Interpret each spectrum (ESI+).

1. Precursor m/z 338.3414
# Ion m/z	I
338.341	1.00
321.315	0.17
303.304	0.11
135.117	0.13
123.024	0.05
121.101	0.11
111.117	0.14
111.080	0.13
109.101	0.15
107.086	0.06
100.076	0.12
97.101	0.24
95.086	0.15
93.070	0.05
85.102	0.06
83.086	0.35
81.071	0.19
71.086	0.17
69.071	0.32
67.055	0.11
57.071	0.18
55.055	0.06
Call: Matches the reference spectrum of FA 22:1 amide: C22H43NO, ion [M+H]+. Class: fatty acid amide. tR 6.7 min.
Peak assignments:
- 55.055 = C4H7+
- 57.071 = C4H9+
- 67.055 = C5H7+
- 69.071 = C5H9+
- 71.086 = C5H11+
- 81.071 = C6H9+
- 83.086 = C6H11+
- 85.102 = C6H13+
- 93.070 = C7H9+
- 95.086 = C7H11+
- 97.101 = C7H13+
- 100.076 = C5H10NO+
- 107.086 = C8H11+
- 109.101 = C8H13+
- 111.080 = C7H11O+
- 111.117 = C8H15+
- 121.101 = C9H13+
- 135.117 = C10H15+
- 303.304 = C22H39+ (H2O + NH3 lost)
- 321.315 = C22H41O+ (NH3 lost)
- 338.341 = C22H44NO+ precursor

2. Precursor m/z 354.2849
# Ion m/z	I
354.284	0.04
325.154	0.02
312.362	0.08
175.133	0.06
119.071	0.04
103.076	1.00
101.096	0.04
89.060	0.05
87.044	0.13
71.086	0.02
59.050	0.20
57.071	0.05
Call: Ion C17H40NO6+, likely [M+NH4]+ of C17H36O6; structure open. Likely class: Organooxygen compounds. tR 6.8 min.
Peak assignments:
- 57.071 = C4H9+
- 59.050 = C3H7O+
- 87.044 = C4H7O2+
- 89.060 = C4H9O2+
- 101.096 = C6H13O+
- 103.076 = C5H11O2+
- 175.133 = C9H19O3+ (C8H21NO3 lost)
- 354.284 = C17H40NO6+ precursor
Ranked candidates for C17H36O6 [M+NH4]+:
- CCCCOCCOCCOCOCCOCCOCCCC: 42%
- none of these: 58%

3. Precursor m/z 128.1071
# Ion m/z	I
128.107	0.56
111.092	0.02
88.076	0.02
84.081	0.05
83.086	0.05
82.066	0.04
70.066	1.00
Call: Composition C7H14NO+; not identified further. tR 6.8 min.
Peak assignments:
- 70.066 = C4H8N+ (C3H6O lost)
- 83.086 = C6H11+ (CH3NO lost)
- 84.081 = C5H10N+ (C2H4O lost)
- 128.107 = C7H14NO+ precursor

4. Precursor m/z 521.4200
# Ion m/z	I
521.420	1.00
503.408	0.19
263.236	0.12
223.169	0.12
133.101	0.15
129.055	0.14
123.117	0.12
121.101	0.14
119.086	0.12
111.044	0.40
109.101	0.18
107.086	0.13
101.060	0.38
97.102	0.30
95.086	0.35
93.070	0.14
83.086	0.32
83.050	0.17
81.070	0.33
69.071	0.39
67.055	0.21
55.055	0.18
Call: Formula only (level 4): ion C32H57O5+; adduct uncertain. tR 6.9 min.
Peak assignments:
- 55.055 = C4H7+
- 67.055 = C5H7+
- 69.071 = C5H9+
- 81.070 = C6H9+
- 83.050 = C5H7O+
- 83.086 = C6H11+
- 93.070 = C7H9+
- 95.086 = C7H11+
- 97.102 = C7H13+
- 101.060 = C5H9O2+
- 107.086 = C8H11+
- 109.101 = C8H13+
- 111.044 = C6H7O2+
- 119.086 = C9H11+
- 121.101 = C9H13+
- 123.117 = C9H15+
- 129.055 = C6H9O3+
- 133.101 = C10H13+
- 223.169 = C14H23O2+
- 521.420 = C32H57O5+ precursor

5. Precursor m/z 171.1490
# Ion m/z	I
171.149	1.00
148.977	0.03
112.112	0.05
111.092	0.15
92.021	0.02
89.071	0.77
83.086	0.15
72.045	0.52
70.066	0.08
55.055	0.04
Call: Ion C9H19N2O+, likely [M+H]+ of C9H18N2O; structure open. tR 6.9 min.
Peak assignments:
- 55.055 = C4H7+ (C5H12N2O lost)
- 70.066 = C4H8N+ (C5H11NO lost)
- 72.045 = C3H6NO+ (C6H13N lost)
- 83.086 = C6H11+ (C3H8N2O lost)
- 89.071 = C3H9N2O+ (C6H10 lost)
- 111.092 = C6H11N2+ (C3H8O lost)
- 112.112 = C7H14N+ (C2H5NO lost)
- 171.149 = C9H19N2O+ precursor
Ranked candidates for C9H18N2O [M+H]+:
- 3-Cyclohexyl-1,1-dimethylurea, CN(C)C(=O)NC1CCCCC1: 28%
- none of these: 72%

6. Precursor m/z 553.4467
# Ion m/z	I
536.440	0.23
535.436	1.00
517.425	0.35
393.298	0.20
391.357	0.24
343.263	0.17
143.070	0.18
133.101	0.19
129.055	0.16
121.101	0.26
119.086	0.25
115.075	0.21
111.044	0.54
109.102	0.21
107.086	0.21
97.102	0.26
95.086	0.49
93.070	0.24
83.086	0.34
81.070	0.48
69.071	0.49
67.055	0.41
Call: The ion is best explained as C33H61O6+. tR 6.9 min.
Peak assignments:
- 67.055 = C5H7+
- 69.071 = C5H9+
- 81.070 = C6H9+
- 83.086 = C6H11+
- 93.070 = C7H9+
- 95.086 = C7H11+
- 97.102 = C7H13+
- 107.086 = C8H11+
- 109.102 = C8H13+
- 111.044 = C6H7O2+
- 115.075 = C6H11O2+
- 119.086 = C9H11+
- 121.101 = C9H13+
- 129.055 = C6H9O3+
- 133.101 = C10H13+
- 143.070 = C7H11O3+
- 391.357 = C26H47O2+ (C7H14O4 lost)
- 517.425 = C33H57O4+ (2 H2O lost)
- 535.436 = C33H59O5+ (H2O lost)

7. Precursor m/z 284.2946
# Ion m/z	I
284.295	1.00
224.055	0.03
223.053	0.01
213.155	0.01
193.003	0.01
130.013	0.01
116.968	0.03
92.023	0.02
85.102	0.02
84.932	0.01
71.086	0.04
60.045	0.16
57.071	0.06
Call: Ion C18H38NO+, likely [M+H]+ of C18H37NO; structure open. tR 6.9 min.
Peak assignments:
- 57.071 = C4H9+
- 60.045 = C2H6NO+
- 71.086 = C5H11+
- 85.102 = C6H13+ (C12H25NO lost)
- 284.295 = C18H38NO+ precursor
Ranked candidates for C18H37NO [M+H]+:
- N-hexadecylacetamide, CCCCCCCCCCCCCCCCNC(C)=O: 24%
- none of these: 76%

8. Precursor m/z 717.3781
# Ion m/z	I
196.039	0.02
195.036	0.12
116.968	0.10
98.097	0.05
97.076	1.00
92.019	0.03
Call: Unassigned. tR 7.0 min.

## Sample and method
Sample origin: Homo sapiens
MS platform: Q-Exactive MS
Study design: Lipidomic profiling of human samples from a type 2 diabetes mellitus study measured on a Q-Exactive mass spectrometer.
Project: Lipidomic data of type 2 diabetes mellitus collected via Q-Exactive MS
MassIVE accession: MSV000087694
